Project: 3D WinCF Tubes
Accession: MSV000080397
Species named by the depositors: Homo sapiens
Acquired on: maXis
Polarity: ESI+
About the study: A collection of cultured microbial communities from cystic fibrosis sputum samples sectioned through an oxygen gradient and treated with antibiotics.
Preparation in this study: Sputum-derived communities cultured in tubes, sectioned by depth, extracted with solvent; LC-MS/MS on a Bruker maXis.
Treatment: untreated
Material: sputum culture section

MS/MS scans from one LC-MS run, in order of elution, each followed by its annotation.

{"Id": 1, "RetentionTimeS": 365, "Z": "1+", "SelectedIonMz": 371.3261, "peaks": [[81.0670,8],[95.0956,8],[101.0223,11,"C4H5O3+"],[211.2031,9,"C14H27O+ (C7H16N2O2 lost)"],[213.2393,10],[231.1208,9],[254.0127,11],[268.2614,100,"C17H34NO+ (C4H9NO2 lost)"],[269.2640,24],[270.2684,12]]}
Result: Ion formula C21H43N2O3+; adduct and structure open. Confidence 0.96.

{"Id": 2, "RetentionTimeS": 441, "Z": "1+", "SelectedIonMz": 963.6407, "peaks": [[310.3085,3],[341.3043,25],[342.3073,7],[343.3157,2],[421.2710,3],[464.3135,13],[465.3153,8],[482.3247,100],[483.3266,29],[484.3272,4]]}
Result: Ion formula C46H97N2O14P2+; adduct and structure open. Likely class: Glycerophospholipids. Confidence 0.95.

{"Id": 3, "RetentionTimeS": 512, "Z": "1+", "SelectedIonMz": 550.3870, "peaks": [[93.0692,17,"C7H9+"],[97.1031,22],[119.0814,26],[123.1380,21],[160.1185,23],[264.2643,31],[337.2032,24],[378.3743,23,"C25H48NO+ (C3H9O6P lost)"],[409.3692,100,"C26H49O3+ (C2H8NO4P lost)"],[410.3719,32]]}
Result: [M+H]+ of LPE 23:1, C28H56NO7P (rule-based lipid annotation).

{"Id": 4, "RetentionTimeS": 546, "Z": "1+", "SelectedIonMz": 846.6193, "peaks": [[86.0937,9],[117.0688,9,"C9H9+"],[125.0037,16],[184.0728,100],[185.0737,12],[294.2995,9],[409.2645,9],[661.6094,32,"C43H81O4+ (C3H8NO6P lost)"],[662.6220,13,"C39H85NO4P+ (C7H4O6 lost)"],[846.6152,24,"C46H89NO10P+ precursor"]]}
Result: Level 3: PS 40:1 | C46H88NO10P | [M+H]+.

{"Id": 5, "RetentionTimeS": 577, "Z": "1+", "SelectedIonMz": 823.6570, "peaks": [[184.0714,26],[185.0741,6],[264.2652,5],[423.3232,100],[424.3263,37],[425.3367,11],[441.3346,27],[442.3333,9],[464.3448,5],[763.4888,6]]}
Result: Ion formula C54H88NaO4+; adduct and structure open. Likely class: Steroids and steroid derivatives. Confidence 0.94.

{"Id": 6, "RetentionTimeS": 583, "Z": "1+", "SelectedIonMz": 566.4171, "peaks": [[89.0553,17],[109.0961,30],[123.1159,18,"C9H15+"],[163.0802,17],[197.0800,21,"C10H13O4+"],[248.1283,26,"C14H18NO3+"],[282.2772,21,"C18H36NO+"],[370.3779,17],[425.4003,100,"C27H53O3+ (C2H8NO4P lost)"],[426.4022,30]]}
Result: [M+H]+ of LPE 24:0, C29H60NO7P (rule-based lipid annotation). The spectrum gives chain length, not branching or attachment site.

{"Id": 7, "RetentionTimeS": 605, "Z": "1+", "SelectedIonMz": 566.4167, "peaks": [[89.0608,9],[95.0802,13],[109.1023,10],[133.0766,9],[150.0562,10],[310.3126,15],[394.4065,21,"C26H52NO+ (C3H9O6P lost)"],[425.3963,100,"C27H53O3+ (C2H8NO4P lost)"],[426.4033,24],[525.3591,10]]}
Result: [M+H]+ of LPE 24:0, C29H60NO7P (rule-based lipid annotation).

{"Id": 8, "RetentionTimeS": 717, "Z": "1+", "SelectedIonMz": 786.5968, "peaks": [[120.9789,6],[146.9554,7],[146.9772,5],[183.0999,6,"C10H15O3+"],[184.0710,100],[185.0762,11],[575.5184,6],[647.5107,6],[782.5689,5],[786.6039,10,"C44H85NO8P+ precursor"]]}
Result: Ion formula C44H85NO8P+; adduct and structure open. Likely class: Glycerophospholipids. Confidence 0.91.

{"Id": 9, "RetentionTimeS": 731, "Z": "1+", "SelectedIonMz": 716.5239, "peaks": [[97.0662,22],[142.1001,20],[155.0088,21,"C3H8O5P+"],[164.0061,22],[575.5027,100,"C37H67O4+ (C2H8NO4P lost)"],[575.6133,20],[576.5070,44],[578.5241,25],[712.0523,20],[714.6273,20]]}
Result: [M+H]+ of PE 34:2, C39H74NO8P (rule-based lipid annotation). Sum composition; the individual chains are not resolved.
